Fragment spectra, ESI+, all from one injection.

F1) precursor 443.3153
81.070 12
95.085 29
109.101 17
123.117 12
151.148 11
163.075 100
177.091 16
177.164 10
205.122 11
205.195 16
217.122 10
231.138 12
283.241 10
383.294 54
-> The ion is C28H43O4+. (p = 1.00). tR 333 s.
Peaks:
  383.294 C26H39O2+ (loss of C2H4O2)
  283.241 C21H31+ (loss of C7H12O4)
  231.138 C15H19O2+
  217.122 C14H17O2+
  205.195 C15H25+
  205.122 C13H17O2+
  177.164 C13H21+
  177.091 C11H13O2+
  163.075 C10H11O2+
  151.148 C11H19+
  123.117 C9H15+
  109.101 C8H13+
  95.085 C7H11+
  81.070 C6H9+

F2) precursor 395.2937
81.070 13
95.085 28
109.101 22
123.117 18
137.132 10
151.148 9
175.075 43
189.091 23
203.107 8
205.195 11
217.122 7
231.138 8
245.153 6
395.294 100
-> The ion is C27H39O2+. (p = 0.99). tR 336 s.
Peaks:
  395.294 C27H39O2+ (precursor)
  245.153 C16H21O2+ (loss of C11H18)
  231.138 C15H19O2+ (loss of C12H20)
  217.122 C14H17O2+ (loss of C13H22)
  205.195 C15H25+ (loss of C12H14O2)
  203.107 C13H15O2+ (loss of C14H24)
  189.091 C12H13O2+
  175.075 C11H11O2+
  151.148 C11H19+
  137.132 C10H17+
  123.117 C9H15+
  109.101 C8H13+
  95.085 C7H11+
  81.070 C6H9+

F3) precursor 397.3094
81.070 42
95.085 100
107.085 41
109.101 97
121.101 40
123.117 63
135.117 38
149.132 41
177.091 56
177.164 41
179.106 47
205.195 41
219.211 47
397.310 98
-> The ion is C27H41O2+. (p = 1.00). tR 338 s.
Peaks:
  397.310 C27H41O2+ (precursor)
  219.211 C16H27+ (loss of C11H14O2)
  205.195 C15H25+ (loss of C12H16O2)
  179.106 C11H15O2+
  177.164 C13H21+
  177.091 C11H13O2+
  149.132 C11H17+
  135.117 C10H15+
  123.117 C9H15+
  121.101 C9H13+
  109.101 C8H13+
  107.085 C8H11+
  95.085 C7H11+
  81.070 C6H9+

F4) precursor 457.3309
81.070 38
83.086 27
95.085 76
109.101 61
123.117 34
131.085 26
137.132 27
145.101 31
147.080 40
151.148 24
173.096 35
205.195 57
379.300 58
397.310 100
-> The ion is C29H45O4+. Likely class: Prenol lipids. (p = 0.98). tR 340 s.
Peaks:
  397.310 C27H41O2+ (loss of C2H4O2)
  379.300 C27H39O+ (loss of C2H6O3)
  205.195 C15H25+
  173.096 C12H13O+
  151.148 C11H19+
  147.080 C10H11O+
  145.101 C11H13+
  137.132 C10H17+
  131.085 C10H11+
  123.117 C9H15+
  109.101 C8H13+
  95.085 C7H11+
  83.086 C6H11+
  81.070 C6H9+
Structure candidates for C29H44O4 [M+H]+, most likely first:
  CCC1(C)CCCC2(C)C1CCC1(C)C2CC(OC(C)=O)C23CC(O)C2C(C(C)=O)=CCC13 (0.10)
  none of these (0.90)

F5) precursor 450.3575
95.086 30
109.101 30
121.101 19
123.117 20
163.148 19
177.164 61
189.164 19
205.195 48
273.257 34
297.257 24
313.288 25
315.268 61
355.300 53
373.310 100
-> Likely formula C27H44O4 ([M+NH4]+, ion C27H48NO4+). (p = 0.96). tR 341 s.
Peaks:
  373.310 C25H41O2+ (loss of C2H7NO2)
  355.300 C25H39O+ (loss of C2H9NO3)
  315.268 C22H35O+ (loss of C5H13NO3)
  313.288 C23H37+ (loss of C4H11NO4)
  273.257 C20H33+ (loss of C7H15NO4)
  205.195 C15H25+
  189.164 C14H21+
  177.164 C13H21+
  163.148 C12H19+
  123.117 C9H15+
  121.101 C9H13+
  109.101 C8H13+
  95.086 C7H11+

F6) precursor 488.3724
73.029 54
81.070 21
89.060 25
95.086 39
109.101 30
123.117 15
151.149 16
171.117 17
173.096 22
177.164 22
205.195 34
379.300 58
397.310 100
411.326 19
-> Likely formula C30H46O4 ([M+NH4]+, ion C30H50NO4+). (p = 0.98). tR 341 s.
Peaks:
  411.326 C28H43O2+ (loss of C2H7NO2)
  397.310 C27H41O2+ (loss of C3H9NO2)
  379.300 C27H39O+ (loss of C3H11NO3)
  205.195 C15H25+
  177.164 C13H21+
  173.096 C12H13O+
  171.117 C13H15+
  151.149 C11H19+
  123.117 C9H15+
  109.101 C8H13+
  95.086 C7H11+
  81.070 C6H9+
  73.029 C3H5O2+

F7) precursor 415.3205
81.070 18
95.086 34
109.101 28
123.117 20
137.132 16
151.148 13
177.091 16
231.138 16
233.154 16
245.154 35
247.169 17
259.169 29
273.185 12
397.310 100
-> The ion is C27H43O3+. (p = 1.00). tR 343 s.
Peaks:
  397.310 C27H41O2+ (loss of H2O)
  273.185 C18H25O2+ (loss of C9H18O)
  259.169 C17H23O2+ (loss of C10H20O)
  247.169 C16H23O2+ (loss of C11H20O)
  245.154 C16H21O2+ (loss of C11H22O)
  233.154 C15H21O2+ (loss of C12H22O)
  231.138 C15H19O2+ (loss of C12H24O)
  177.091 C11H13O2+
  151.148 C11H19+
  137.132 C10H17+
  123.117 C9H15+
  109.101 C8H13+
  95.086 C7H11+
  81.070 C6H9+

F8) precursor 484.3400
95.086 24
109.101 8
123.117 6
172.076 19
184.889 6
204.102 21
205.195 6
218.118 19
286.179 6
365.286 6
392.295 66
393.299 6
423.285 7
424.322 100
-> Likely formula C30H45NO4 ([M+H]+, ion C30H46NO4+). (p = 0.92). tR 344 s.
Peaks:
  424.322 C28H42NO2+ (loss of C2H4O2)
  392.295 C27H38NO+ (loss of C3H8O3)
  286.179 C18H24NO2+ (loss of C12H22O2)
  218.118 C13H16NO2+
  205.195 C15H25+
  204.102 C12H14NO2+
  172.076 C11H10NO+
  123.117 C9H15+
  109.101 C8H13+
  95.086 C7H11+

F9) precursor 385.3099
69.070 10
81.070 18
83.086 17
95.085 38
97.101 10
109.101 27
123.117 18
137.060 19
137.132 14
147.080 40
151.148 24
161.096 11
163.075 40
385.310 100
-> The ion is C26H41O2+. (p = 1.00). tR 347 s.
Peaks:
  385.310 C26H41O2+ (precursor)
  163.075 C10H11O2+
  161.096 C11H13O+
  151.148 C11H19+
  147.080 C10H11O+
  137.132 C10H17+
  137.060 C8H9O2+
  123.117 C9H15+
  109.101 C8H13+
  97.101 C7H13+
  95.085 C7H11+
  83.086 C6H11+
  81.070 C6H9+
  69.070 C5H9+

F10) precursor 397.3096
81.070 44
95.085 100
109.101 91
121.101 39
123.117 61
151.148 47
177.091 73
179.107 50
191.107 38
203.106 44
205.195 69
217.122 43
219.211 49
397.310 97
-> The ion is C27H41O2+. Likely class: Prenol lipids. (p = 1.00). tR 348 s.
Peaks:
  397.310 C27H41O2+ (precursor)
  219.211 C16H27+ (loss of C11H14O2)
  217.122 C14H17O2+ (loss of C13H24)
  205.195 C15H25+ (loss of C12H16O2)
  203.106 C13H15O2+ (loss of C14H26)
  191.107 C12H15O2+
  179.107 C11H15O2+
  177.091 C11H13O2+
  151.148 C11H19+
  123.117 C9H15+
  121.101 C9H13+
  109.101 C8H13+
  95.085 C7H11+
  81.070 C6H9+

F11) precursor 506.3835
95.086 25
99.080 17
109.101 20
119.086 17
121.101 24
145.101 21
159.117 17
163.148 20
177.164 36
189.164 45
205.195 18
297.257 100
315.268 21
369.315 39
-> The ion is C30H52NO5+. (p = 0.99). tR 353 s.
Peaks:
  369.315 C26H41O+ (loss of C4H11NO4)
  315.268 C22H35O+ (loss of C8H17NO4)
  297.257 C22H33+
  205.195 C15H25+
  189.164 C14H21+
  177.164 C13H21+
  163.148 C12H19+
  159.117 C12H15+
  145.101 C11H13+
  121.101 C9H13+
  119.086 C9H11+
  109.101 C8H13+
  99.080 C6H11O+
  95.086 C7H11+

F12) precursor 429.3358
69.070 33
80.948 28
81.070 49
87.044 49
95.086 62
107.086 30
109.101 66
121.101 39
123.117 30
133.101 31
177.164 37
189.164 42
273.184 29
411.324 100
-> Likely formula C28H44O3 ([M+H]+, ion C28H45O3+). (p = 0.85). tR 354 s.
Peaks:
  411.324 C28H43O2+ (loss of H2O)
  273.184 C18H25O2+ (loss of C10H20O)
  189.164 C14H21+
  177.164 C13H21+
  133.101 C10H13+
  123.117 C9H15+
  121.101 C9H13+
  109.101 C8H13+
  107.086 C8H11+
  95.086 C7H11+
  87.044 C4H7O2+
  81.070 C6H9+
  69.070 C5H9+

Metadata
Source given for the study: environmental samples
Instrument: Q Exactive
Preparation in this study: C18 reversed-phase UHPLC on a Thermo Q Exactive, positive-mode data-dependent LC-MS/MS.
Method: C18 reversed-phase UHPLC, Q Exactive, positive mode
Title: EMP 500 Metabolomics
Accession: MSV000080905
